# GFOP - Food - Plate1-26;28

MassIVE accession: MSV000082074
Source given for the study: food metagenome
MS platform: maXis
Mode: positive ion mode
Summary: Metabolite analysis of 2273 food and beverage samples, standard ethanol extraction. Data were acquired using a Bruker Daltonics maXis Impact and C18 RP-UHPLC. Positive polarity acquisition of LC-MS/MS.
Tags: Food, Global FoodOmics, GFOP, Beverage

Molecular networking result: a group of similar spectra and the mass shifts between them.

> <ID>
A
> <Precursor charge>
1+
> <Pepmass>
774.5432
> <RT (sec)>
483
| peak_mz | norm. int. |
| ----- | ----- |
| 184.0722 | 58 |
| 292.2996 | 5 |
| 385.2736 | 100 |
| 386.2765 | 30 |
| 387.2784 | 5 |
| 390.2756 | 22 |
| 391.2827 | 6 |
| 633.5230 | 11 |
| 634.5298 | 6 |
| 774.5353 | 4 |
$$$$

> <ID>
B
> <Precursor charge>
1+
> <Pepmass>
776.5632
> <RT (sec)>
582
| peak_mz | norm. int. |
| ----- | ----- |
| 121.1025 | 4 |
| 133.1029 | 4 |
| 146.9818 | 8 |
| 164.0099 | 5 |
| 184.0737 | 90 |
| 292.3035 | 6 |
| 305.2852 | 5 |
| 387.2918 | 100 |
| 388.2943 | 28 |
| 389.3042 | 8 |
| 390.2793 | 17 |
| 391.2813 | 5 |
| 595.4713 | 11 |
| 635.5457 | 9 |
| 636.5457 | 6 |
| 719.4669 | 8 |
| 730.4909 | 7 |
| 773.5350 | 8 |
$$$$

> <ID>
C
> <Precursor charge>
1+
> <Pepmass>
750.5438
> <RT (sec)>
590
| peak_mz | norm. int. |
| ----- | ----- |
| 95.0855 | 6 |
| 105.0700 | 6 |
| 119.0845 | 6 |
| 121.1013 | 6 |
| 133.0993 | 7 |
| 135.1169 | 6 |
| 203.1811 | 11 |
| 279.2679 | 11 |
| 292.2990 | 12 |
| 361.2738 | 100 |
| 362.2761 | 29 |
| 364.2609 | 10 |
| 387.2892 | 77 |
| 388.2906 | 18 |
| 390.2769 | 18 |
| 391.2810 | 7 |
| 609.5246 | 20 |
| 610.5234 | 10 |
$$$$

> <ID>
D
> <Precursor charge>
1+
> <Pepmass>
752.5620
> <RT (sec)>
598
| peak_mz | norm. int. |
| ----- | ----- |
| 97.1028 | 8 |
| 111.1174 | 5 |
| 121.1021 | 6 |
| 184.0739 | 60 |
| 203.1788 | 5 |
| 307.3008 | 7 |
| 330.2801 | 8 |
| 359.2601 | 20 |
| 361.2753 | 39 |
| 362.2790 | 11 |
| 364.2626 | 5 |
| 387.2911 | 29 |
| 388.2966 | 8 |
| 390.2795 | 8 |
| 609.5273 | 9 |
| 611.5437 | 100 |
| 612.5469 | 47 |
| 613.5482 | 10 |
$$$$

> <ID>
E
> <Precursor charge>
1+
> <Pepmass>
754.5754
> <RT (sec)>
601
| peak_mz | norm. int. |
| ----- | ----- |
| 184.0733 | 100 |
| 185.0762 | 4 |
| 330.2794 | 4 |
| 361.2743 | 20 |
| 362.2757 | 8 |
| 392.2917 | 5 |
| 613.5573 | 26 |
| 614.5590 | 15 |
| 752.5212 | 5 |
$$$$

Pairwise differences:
D = C +H2 (2.0182)
A = C +C2 (23.9995)
E = D +H2 (2.0134)
B = A +H2 (2.0200)

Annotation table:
C: Ion C43H77NO7P+, likely [M+H]+ of C43H76NO7P; structure open.
D: Assigned ions: 611.5437 C41H71O3+, 387.2911 C25H39O3+, 361.2753 C23H37O3+, 359.2601 C23H35O3+. Composition C43H79NO7P+; not identified further. Confidence 0.92.
A: Composition C45H77NO7P+; not identified further. Class: Glycerophospholipids.
E: Composition C43H81NO7P+; not identified further. Confidence 0.92.
B: Composition C45H79NO7P+; not identified further. Confidence 0.92.
